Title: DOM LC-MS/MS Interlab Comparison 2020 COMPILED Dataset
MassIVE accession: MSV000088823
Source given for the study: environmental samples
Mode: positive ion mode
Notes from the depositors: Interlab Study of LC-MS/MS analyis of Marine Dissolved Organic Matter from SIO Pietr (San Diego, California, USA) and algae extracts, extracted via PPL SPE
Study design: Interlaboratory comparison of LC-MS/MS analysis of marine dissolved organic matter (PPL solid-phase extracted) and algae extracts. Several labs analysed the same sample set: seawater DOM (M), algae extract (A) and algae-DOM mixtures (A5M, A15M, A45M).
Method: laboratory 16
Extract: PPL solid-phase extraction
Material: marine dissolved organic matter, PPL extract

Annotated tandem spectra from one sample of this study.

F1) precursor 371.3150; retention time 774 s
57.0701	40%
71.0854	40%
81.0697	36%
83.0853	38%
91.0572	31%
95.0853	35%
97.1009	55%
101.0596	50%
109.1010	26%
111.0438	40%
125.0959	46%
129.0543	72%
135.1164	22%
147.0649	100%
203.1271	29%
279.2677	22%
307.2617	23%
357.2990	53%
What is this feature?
C22H43O4+; most likely C22H42O4 as [M+H]+. No structure assigned. Estimated probability 0.99.
Annotated peaks: 57.0701 C4H9+; 71.0854 C5H11+; 81.0697 C6H9+; 83.0853 C6H11+; 95.0853 C7H11+; 97.1009 C7H13+; 101.0596 C5H9O2+; 109.1010 C8H13+; 111.0438 C6H7O2+; 125.0959 C8H13O+; 129.0543 C6H9O3+; 135.1164 C10H15+; 147.0649 C6H11O4+; 203.1271 C10H19O4+; 279.2677 C19H35O+; 307.2617 C20H35O2+; 357.2990 C21H41O4+

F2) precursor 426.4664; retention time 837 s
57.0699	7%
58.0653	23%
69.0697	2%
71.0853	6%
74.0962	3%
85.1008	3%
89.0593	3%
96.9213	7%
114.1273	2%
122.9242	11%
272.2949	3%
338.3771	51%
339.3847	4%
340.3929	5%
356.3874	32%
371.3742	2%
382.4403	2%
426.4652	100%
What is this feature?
Ion formula C28H60NO+; adduct and structure open. Estimated probability 0.97.
Annotated peaks: 57.0699 C4H9+; 58.0653 C3H8N+; 69.0697 C5H9+; 71.0853 C5H11+; 74.0962 C4H12N+; 85.1008 C6H13+; 272.2949 C17H38NO+; 338.3771 C23H48N+; 340.3929 C23H50N+; 356.3874 C23H50NO+; 426.4652 C28H60NO+ (precursor)

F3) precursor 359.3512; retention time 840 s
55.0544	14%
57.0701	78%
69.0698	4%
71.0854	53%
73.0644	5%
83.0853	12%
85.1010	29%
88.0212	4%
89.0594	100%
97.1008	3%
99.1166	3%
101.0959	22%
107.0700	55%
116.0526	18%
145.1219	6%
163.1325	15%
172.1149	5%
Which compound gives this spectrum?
Ion formula C22H47O3+; adduct and structure open. Likely class: Organooxygen compounds. Estimated probability 1.00.
Annotated peaks: 55.0544 C4H7+; 57.0701 C4H9+; 69.0698 C5H9+; 71.0854 C5H11+; 73.0644 C4H9O+; 83.0853 C6H11+; 85.1010 C6H13+; 101.0959 C6H13O+; 107.0700 C4H11O3+; 145.1219 C8H17O2+; 163.1325 C8H19O3+

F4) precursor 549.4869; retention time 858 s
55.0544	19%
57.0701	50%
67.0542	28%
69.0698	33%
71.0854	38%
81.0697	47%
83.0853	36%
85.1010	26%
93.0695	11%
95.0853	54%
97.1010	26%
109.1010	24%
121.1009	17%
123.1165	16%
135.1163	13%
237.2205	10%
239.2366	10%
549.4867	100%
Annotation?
Ion formula C35H65O4+; adduct and structure open. Likely class: Glycerolipids. Estimated probability 1.00.
Annotated peaks: 55.0544 C4H7+; 57.0701 C4H9+; 67.0542 C5H7+; 69.0698 C5H9+; 71.0854 C5H11+; 81.0697 C6H9+; 83.0853 C6H11+; 85.1010 C6H13+; 93.0695 C7H9+; 95.0853 C7H11+; 97.1010 C7H13+; 109.1010 C8H13+; 121.1009 C9H13+; 123.1165 C9H15+; 135.1163 C10H15+; 237.2205 C16H29O+; 239.2366 C16H31O+; 549.4867 C35H65O4+ (precursor)

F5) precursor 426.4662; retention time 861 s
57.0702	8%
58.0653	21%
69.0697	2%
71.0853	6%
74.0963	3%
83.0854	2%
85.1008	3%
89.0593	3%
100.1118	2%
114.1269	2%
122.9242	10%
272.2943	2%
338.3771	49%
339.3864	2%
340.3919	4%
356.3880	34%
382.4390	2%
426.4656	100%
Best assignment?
Ion formula C28H60NO+; adduct and structure open. Estimated probability 0.97.
Annotated peaks: 57.0702 C4H9+; 58.0653 C3H8N+; 71.0853 C5H11+; 74.0963 C4H12N+; 85.1008 C6H13+; 100.1118 C6H14N+; 272.2943 C17H38NO+; 338.3771 C23H48N+; 340.3919 C23H50N+; 356.3880 C23H50NO+; 382.4390 C26H56N+; 426.4656 C28H60NO+ (precursor)
